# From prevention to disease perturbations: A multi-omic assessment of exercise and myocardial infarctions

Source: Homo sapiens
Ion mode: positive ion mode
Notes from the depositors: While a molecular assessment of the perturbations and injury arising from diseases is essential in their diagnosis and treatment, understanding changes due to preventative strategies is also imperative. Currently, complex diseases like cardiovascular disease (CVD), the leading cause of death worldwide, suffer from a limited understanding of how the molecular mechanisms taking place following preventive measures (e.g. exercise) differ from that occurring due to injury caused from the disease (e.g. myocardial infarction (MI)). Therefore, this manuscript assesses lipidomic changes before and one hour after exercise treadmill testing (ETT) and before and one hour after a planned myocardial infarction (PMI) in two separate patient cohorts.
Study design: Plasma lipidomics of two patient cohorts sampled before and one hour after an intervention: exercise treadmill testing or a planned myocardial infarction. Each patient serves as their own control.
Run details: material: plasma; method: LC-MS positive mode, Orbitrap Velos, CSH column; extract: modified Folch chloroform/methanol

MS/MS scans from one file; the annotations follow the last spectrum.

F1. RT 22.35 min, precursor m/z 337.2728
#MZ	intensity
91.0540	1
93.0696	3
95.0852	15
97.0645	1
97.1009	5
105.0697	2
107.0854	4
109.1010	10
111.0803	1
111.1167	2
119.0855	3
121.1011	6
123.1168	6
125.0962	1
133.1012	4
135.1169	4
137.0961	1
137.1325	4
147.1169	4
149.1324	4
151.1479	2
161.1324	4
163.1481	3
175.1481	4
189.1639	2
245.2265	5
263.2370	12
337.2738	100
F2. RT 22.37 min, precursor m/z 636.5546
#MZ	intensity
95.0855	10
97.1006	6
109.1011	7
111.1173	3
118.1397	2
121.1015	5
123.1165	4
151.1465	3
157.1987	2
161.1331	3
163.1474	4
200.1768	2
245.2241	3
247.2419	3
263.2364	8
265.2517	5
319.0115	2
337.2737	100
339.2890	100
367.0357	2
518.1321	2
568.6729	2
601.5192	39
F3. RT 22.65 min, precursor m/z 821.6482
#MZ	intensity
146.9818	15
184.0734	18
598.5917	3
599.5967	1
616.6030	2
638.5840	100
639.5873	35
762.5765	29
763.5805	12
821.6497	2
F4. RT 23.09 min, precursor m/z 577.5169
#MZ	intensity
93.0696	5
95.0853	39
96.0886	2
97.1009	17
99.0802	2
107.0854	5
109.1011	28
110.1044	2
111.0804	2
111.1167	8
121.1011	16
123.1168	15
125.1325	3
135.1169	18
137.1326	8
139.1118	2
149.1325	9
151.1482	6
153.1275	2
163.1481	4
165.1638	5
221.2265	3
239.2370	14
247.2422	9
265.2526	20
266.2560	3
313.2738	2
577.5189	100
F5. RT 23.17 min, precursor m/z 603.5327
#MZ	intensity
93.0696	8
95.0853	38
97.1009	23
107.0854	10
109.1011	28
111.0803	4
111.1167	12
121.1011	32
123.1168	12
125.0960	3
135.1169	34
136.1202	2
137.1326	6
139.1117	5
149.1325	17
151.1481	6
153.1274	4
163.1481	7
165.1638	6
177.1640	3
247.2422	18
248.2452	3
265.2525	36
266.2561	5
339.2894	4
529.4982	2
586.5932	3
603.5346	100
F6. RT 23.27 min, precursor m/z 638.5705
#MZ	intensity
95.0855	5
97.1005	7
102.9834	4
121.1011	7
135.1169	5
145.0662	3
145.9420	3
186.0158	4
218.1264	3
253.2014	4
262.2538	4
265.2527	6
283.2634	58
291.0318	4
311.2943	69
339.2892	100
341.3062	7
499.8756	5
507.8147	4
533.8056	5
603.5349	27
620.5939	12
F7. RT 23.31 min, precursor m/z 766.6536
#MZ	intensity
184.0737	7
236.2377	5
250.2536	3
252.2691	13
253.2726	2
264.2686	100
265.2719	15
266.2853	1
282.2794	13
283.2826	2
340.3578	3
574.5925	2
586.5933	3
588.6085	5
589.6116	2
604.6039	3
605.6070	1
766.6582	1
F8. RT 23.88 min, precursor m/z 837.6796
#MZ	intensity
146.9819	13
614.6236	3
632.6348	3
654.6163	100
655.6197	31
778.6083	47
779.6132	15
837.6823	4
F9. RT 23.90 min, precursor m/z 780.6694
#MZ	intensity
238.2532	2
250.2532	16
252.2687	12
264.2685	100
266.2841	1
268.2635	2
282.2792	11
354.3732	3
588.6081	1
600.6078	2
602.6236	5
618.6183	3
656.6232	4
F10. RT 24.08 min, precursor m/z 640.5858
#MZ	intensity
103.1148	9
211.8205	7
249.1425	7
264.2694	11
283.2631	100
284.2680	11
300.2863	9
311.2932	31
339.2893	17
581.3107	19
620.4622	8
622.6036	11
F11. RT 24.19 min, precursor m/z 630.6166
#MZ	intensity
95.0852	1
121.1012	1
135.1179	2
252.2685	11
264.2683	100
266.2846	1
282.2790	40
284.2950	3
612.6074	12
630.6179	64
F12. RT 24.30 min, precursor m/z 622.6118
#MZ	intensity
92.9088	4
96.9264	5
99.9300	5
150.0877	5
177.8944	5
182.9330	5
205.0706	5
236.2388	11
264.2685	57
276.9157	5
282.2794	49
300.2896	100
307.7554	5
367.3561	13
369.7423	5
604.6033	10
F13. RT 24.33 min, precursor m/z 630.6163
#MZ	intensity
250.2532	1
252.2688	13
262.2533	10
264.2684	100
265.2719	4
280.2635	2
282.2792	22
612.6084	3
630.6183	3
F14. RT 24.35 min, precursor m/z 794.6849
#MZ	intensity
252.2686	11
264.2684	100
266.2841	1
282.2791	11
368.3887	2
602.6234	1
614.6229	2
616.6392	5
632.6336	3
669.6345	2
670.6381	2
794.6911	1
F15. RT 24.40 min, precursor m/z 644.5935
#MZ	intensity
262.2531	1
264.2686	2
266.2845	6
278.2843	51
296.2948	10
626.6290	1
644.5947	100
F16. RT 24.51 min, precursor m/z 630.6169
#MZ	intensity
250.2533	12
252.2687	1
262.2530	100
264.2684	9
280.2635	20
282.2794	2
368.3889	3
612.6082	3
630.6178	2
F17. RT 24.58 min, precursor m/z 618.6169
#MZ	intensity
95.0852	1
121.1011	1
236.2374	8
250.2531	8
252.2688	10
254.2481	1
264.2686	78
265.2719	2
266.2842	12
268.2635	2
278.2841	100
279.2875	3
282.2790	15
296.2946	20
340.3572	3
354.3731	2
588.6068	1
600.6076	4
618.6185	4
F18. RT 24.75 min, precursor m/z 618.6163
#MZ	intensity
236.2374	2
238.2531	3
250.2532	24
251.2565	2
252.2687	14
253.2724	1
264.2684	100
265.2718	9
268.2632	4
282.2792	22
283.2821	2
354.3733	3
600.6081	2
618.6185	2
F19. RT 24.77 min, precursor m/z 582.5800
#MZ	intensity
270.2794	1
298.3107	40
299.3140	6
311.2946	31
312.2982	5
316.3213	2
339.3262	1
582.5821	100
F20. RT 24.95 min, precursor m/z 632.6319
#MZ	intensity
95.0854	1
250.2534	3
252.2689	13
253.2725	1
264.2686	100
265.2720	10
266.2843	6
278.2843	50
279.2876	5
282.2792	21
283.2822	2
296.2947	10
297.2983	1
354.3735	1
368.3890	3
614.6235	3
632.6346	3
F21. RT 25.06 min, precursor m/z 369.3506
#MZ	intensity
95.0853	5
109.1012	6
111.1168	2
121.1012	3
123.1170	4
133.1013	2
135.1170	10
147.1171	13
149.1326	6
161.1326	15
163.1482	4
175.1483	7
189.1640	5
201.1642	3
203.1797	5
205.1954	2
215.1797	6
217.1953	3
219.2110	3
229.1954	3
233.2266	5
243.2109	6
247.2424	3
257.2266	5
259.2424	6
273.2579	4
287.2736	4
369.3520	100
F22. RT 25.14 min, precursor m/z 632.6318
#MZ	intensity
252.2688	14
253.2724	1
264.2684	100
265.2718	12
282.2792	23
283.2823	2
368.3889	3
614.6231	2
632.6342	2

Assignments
F1 (337.2728): Ion formula C21H37O3+; adduct and structure open.
F2 (636.5546): DG 18:1_18:2, C39H70O5, [M+NH4]+; diacylglycerol by its class-specific fragments.
F3 (821.6482): Ion C46H91N2NaO6P+, likely [M+Na]+ of C46H91N2O6P; structure open. Likely class: Sphingolipids.
F4 (577.5169): Ion formula C37H69O4+; adduct and structure open. Likely class: Glycerolipids.
F5 (603.5327): Ion C39H71O4+, likely [M+H-H2O]+ of C39H72O5; structure open.
F6 (638.5705): Head-group and chain ions give diacylglycerol: DG 18:1_18:1, C39H72O5, [M+NH4]+.
F7 (766.6536): Ion C46H88NO7+, likely [M+H-H2O]+ of C46H89NO8; structure open.
F8 (837.6796): Ion C47H95N2NaO6P+, likely [M+Na]+ of C47H95N2O6P; structure open.
F9 (780.6694): Ion C47H90NO7+, likely [M+H-H2O]+ of C47H91NO8; structure open.
F10 (640.5858): Ion formula C39H78NO5+; adduct and structure open.
F11 (630.6166): Fragments are those of a ceramide. Mass fits Cer 18:1;O2/24:1, C42H81NO3, as [M+H-H2O]+.
F12 (622.6118): Head-group and chain ions give ceramide: Cer 18:1;O2/22:0, C40H79NO3, [M+H]+. Double-bond positions are not determined.
F13 (630.6163): Head-group and chain ions give ceramide: Cer 18:1;O2/24:1, C42H81NO3, [M+H-H2O]+.
F14 (794.6849): Ion C48H92NO7+, likely [M+H-H2O]+ of C48H93NO8; structure open.
F15 (644.5935): Ion formula C40H79NNaO3+; adduct and structure open. This ion alone may not settle the call.
F16 (630.6169): Ion formula C42H80NO2+; adduct and structure open.
F17 (618.6169): [M+H-H2O]+ of Cer 41:1;O2, C41H81NO3 (rule-based lipid annotation).
F18 (618.6163): Head-group and chain ions give ceramide: Cer 18:1;O2/23:0, C41H81NO3, [M+H-H2O]+. Double-bond positions are not determined.
F19 (582.5800): Ion formula C37H76NO3+; adduct and structure open.
F20 (632.6319): Ion formula C42H82NO2+; adduct and structure open.
F21 (369.3506): Ion formula C27H45+; adduct and structure open. Likely class: Steroids and steroid derivatives.
F22 (632.6318): Head-group and chain ions give ceramide: Cer 18:1;O2/24:0, C42H83NO3, [M+H-H2O]+.
